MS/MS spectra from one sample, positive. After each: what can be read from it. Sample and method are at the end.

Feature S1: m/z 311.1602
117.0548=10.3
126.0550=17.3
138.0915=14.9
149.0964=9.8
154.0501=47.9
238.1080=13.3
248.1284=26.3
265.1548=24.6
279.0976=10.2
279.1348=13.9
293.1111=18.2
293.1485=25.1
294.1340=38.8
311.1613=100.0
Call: Ion formula C15H23N2O5+; adduct and structure open. Eluted at 206 s.

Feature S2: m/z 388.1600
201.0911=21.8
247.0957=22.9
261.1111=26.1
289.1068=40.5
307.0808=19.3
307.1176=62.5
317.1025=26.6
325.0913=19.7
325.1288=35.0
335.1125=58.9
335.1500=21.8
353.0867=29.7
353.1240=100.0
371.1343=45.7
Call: Likely formula C17H22O9 ([M+NH4]+, ion C17H26NO9+). Likely class: Prenol lipids. Eluted at 207 s.

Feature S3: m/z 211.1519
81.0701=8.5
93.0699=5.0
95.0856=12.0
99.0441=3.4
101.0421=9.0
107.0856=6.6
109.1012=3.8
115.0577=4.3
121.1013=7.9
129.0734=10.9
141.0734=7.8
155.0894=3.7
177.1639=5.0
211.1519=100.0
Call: Ion formula C13H23S+; adduct and structure open. Eluted at 208 s.

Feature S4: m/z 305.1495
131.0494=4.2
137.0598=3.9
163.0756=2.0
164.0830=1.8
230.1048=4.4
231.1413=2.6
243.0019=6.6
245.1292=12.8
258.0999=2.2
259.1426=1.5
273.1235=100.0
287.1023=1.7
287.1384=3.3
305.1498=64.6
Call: Ion formula C16H21N2O4+; adduct and structure open. Eluted at 208 s.

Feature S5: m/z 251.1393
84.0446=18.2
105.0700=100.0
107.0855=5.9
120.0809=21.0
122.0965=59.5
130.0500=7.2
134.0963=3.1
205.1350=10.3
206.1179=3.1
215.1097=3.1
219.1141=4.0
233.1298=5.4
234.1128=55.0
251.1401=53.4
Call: Ion formula C13H19N2O3+; adduct and structure open. Likely class: Carboxylic acids and derivatives. Eluted at 209 s.

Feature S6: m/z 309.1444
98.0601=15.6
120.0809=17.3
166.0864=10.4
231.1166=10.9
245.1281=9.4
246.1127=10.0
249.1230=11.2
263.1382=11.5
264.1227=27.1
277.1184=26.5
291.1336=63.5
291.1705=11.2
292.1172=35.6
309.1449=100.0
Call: Ion formula C15H21N2O5+; adduct and structure open. Eluted at 210 s.

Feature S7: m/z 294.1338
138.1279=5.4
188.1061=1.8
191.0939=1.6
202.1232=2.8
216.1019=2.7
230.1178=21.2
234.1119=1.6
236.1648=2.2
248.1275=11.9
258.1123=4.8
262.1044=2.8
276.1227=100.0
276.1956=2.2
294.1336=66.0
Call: Likely formula C15H19NO5 ([M+H]+, ion C15H20NO5+). Eluted at 211 s.

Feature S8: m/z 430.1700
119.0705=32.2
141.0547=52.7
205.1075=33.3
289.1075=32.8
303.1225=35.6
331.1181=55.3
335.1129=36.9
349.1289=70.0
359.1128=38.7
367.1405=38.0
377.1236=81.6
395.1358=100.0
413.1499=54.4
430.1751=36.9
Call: Likely formula C19H24O10 ([M+NH4]+, ion C19H28NO10+). Eluted at 211 s.

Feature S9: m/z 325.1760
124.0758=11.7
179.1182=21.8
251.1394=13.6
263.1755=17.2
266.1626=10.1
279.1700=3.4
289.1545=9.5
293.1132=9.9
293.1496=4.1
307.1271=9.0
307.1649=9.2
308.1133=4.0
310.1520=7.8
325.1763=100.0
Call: Ion formula C16H25N2O5+; adduct and structure open. Eluted at 212 s.

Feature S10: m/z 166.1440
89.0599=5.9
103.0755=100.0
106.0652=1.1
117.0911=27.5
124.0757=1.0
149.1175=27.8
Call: Likely formula C7H16O3 ([M+NH4]+, ion C7H20NO3+). Eluted at 214 s.
Chance of each structure for C7H16O3 [M+NH4]+: 1-ethoxy-2-(2-methoxyethoxy)ethane, CCOCCOCCOC 0.07; 1-ethoxy-2,3-dimethoxypropane, CCOCC(COC)OC 0.03; something else 0.90

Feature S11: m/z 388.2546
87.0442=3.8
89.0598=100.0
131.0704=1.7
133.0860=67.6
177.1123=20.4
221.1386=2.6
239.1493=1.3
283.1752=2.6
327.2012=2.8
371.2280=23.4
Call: Octaethylene glycol, OCCOCCOCCOCCOCCOCCOCCOCCO; C16H34O9, [M+NH4]+. No standard was run. Likely class: Organooxygen compounds. Eluted at 215 s.
Chance of each structure for C16H34O9 [M+NH4]+: Octaethylene glycol, OCCOCCOCCOCCOCCOCCOCCOCCO 0.91; something else 0.09

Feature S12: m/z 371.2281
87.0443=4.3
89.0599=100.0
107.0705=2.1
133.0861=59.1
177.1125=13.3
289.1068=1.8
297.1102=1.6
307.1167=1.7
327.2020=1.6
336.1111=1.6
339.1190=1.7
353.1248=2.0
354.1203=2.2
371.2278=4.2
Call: Octaethylene glycol, OCCOCCOCCOCCOCCOCCOCCOCCO; C16H34O9, [M+H]+. No standard was run. Likely class: Organooxygen compounds. Eluted at 215 s.
Chance of each structure for C16H34O9 [M+H]+: Octaethylene glycol, OCCOCCOCCOCCOCCOCCOCCOCCO 0.91; something else 0.09

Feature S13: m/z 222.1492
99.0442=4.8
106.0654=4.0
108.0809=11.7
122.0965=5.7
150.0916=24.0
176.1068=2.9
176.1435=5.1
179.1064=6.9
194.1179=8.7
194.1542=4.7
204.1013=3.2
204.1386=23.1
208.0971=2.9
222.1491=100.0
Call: Ion formula C13H20NO2+; adduct and structure open. Eluted at 216 s.

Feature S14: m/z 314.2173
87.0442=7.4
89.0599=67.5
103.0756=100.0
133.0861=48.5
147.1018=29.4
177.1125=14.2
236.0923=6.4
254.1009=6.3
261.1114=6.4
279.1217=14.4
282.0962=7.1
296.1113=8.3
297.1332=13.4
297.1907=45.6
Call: Likely formula C13H28O7 ([M+NH4]+, ion C13H32NO7+). Eluted at 220 s.
Chance of each structure for C13H28O7 [M+NH4]+: hexaethylene glycol monomethyl ether, COCCOCCOCCOCCOCCOCCO 0.46; something else 0.54

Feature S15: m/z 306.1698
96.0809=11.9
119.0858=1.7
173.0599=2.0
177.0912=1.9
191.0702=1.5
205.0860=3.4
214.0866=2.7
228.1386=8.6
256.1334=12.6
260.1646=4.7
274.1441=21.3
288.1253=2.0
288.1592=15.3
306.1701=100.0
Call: Likely formula C17H23NO4 ([M+H]+, ion C17H24NO4+). Eluted at 221 s.

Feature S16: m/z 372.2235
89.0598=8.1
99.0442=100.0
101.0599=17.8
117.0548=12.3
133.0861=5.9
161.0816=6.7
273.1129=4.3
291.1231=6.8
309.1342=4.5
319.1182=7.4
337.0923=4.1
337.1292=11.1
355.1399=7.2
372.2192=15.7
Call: Likely formula C15H30O9 ([M+NH4]+, ion C15H34NO9+). Likely class: Carboxylic acids and derivatives. Eluted at 221 s.

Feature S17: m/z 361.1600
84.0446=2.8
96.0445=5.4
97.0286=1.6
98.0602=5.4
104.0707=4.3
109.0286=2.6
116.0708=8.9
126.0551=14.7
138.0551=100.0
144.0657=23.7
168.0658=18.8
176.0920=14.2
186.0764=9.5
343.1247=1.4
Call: Tentative composition C15H25N2O8+. Eluted at 223 s.
Chance of each structure: COC(=O)C(C)NC(=O)C(C)OC1C(O)C2COC(O2)C1NC(C)=O as [M+H]+ (in silico) 0.09; COC(=O)C(C)NC(=O)C(C)OC1C(O)C(CO)OC(O)C1NC(C)=O as [M+H-H2O]+ (in silico) 0.04; something else 0.87

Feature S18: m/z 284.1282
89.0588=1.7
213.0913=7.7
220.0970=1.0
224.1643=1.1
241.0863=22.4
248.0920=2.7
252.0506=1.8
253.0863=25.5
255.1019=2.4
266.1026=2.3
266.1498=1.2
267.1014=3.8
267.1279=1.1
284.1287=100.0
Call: Tentative composition C17H18NO3+. Eluted at 223 s.

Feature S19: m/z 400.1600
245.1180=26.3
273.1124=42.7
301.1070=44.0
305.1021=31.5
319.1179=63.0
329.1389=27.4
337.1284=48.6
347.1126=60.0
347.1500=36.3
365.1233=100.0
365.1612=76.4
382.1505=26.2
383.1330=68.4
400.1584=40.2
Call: Ion formula C18H26NO9+; adduct and structure open. Eluted at 223 s.

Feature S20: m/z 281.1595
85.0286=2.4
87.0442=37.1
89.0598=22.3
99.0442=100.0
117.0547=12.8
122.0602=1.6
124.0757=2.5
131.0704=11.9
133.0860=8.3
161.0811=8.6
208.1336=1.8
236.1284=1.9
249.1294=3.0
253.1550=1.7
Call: Likely formula C12H24O7 ([M+H]+, ion C12H25O7+). Eluted at 229 s.
Chance of each structure for C12H24O7 [M+H]+: COC(=O)CCOCCOCCOCCOCCO 0.30; COCCOC(=O)CCOCCOCCOCCO (in silico) 0.04; something else 0.66

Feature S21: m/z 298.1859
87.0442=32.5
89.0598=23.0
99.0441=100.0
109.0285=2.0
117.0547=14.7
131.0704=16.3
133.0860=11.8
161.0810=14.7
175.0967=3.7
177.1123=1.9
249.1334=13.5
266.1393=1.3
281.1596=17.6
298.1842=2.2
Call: Likely formula C12H24O7 ([M+NH4]+, ion C12H28NO7+). Eluted at 230 s.
Chance of each structure for C12H24O7 [M+NH4]+: COC(=O)CCOCCOCCOCCOCCO 0.30; COCCOC(=O)CCOCCOCCOCCO (in silico) 0.03; something else 0.67

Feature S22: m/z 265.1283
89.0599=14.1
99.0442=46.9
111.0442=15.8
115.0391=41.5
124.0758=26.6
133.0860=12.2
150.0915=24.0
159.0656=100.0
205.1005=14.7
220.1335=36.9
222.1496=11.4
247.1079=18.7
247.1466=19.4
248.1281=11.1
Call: Likely formula C11H20O7 ([M+H]+, ion C11H21O7+). Eluted at 232 s.

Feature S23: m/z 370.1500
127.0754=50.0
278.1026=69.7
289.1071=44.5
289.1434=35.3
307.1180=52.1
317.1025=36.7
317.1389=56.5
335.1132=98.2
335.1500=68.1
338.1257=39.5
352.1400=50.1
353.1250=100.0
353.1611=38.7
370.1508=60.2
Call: Ion formula C17H24NO8+; adduct and structure open. Eluted at 234 s.

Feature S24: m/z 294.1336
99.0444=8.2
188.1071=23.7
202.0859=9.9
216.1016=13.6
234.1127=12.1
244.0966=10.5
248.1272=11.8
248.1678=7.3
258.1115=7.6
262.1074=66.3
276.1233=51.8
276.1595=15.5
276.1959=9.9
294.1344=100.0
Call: Ion formula C15H20NO5+; adduct and structure open. Eluted at 234 s.

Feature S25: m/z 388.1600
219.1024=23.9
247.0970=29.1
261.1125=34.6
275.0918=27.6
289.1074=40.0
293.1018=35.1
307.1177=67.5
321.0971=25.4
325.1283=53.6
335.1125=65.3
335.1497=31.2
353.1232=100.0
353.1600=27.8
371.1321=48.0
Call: Likely formula C17H22O9 ([M+NH4]+, ion C17H26NO9+). Likely class: Prenol lipids. Eluted at 235 s.

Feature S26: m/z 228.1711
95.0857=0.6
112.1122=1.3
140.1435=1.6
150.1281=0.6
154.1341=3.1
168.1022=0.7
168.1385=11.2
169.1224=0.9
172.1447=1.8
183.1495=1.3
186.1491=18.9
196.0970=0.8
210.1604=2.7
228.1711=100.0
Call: Likely formula C11H21N3O2 ([M+H]+, ion C11H22N3O2+). Eluted at 236 s.

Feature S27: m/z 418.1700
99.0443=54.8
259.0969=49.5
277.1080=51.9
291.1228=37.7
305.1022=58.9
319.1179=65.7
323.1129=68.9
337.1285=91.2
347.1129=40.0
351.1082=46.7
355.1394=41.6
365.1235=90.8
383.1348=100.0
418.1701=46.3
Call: Ion formula C18H28NO10+; adduct and structure open. Eluted at 237 s.

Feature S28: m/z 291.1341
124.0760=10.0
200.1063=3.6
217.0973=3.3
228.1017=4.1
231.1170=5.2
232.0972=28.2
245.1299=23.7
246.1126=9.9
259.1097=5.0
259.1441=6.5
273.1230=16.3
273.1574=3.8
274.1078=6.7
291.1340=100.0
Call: Ion formula C15H19N2O4+; adduct and structure open. Eluted at 239 s.

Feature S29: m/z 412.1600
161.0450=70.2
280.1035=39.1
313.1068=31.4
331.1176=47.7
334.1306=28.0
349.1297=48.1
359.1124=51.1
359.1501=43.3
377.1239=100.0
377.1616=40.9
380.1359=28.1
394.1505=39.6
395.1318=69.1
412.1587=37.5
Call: Ion formula C19H26NO9+; adduct and structure open. Eluted at 240 s.

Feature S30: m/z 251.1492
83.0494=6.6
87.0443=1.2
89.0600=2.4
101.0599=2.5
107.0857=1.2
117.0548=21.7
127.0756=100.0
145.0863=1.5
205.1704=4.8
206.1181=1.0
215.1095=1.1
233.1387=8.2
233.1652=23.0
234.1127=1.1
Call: Likely formula C11H22O6 ([M+H]+, ion C11H23O6+). Eluted at 241 s.
Chance of each structure for C11H22O6 [M+H]+: O=C(CCCCO)OCCOCCOCCO (in silico) 0.11; something else 0.89

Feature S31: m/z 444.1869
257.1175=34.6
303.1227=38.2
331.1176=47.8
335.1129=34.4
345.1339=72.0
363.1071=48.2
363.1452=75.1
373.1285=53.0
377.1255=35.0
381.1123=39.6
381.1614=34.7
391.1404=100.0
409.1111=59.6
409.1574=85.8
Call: Likely formula C20H26O10 ([M+NH4]+, ion C20H30NO10+). Eluted at 242 s.

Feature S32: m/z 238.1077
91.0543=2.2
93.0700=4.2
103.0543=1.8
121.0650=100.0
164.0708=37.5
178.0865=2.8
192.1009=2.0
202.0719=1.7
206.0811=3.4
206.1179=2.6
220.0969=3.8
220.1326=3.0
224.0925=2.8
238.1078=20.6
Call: Likely formula C12H15NO4 ([M+H]+, ion C12H16NO4+). Eluted at 243 s.
Chance of each structure for C12H15NO4 [M+H]+: CC(C(=O)O)C(=O)NCCc1ccc(O)cc1 0.11; 4-[2-(4-hydroxyphenyl)ethylamino]-4-oxobutanoic acid, O=C(O)CCC(=O)NCCc1ccc(O)cc1 0.03; something else 0.86

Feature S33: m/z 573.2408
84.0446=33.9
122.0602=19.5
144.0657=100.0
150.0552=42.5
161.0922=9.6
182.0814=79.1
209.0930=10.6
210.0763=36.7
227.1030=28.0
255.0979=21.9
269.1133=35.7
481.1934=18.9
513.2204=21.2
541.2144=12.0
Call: Ion formula C24H37N4O12+; adduct and structure open. Likely class: Carboxylic acids and derivatives. Eluted at 243 s.

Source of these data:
Source given for the study: environmental samples
Acquired on: Q Exactive
Extract: solid-phase extraction (PPL)
Setting: coral reef, Moorea
Material: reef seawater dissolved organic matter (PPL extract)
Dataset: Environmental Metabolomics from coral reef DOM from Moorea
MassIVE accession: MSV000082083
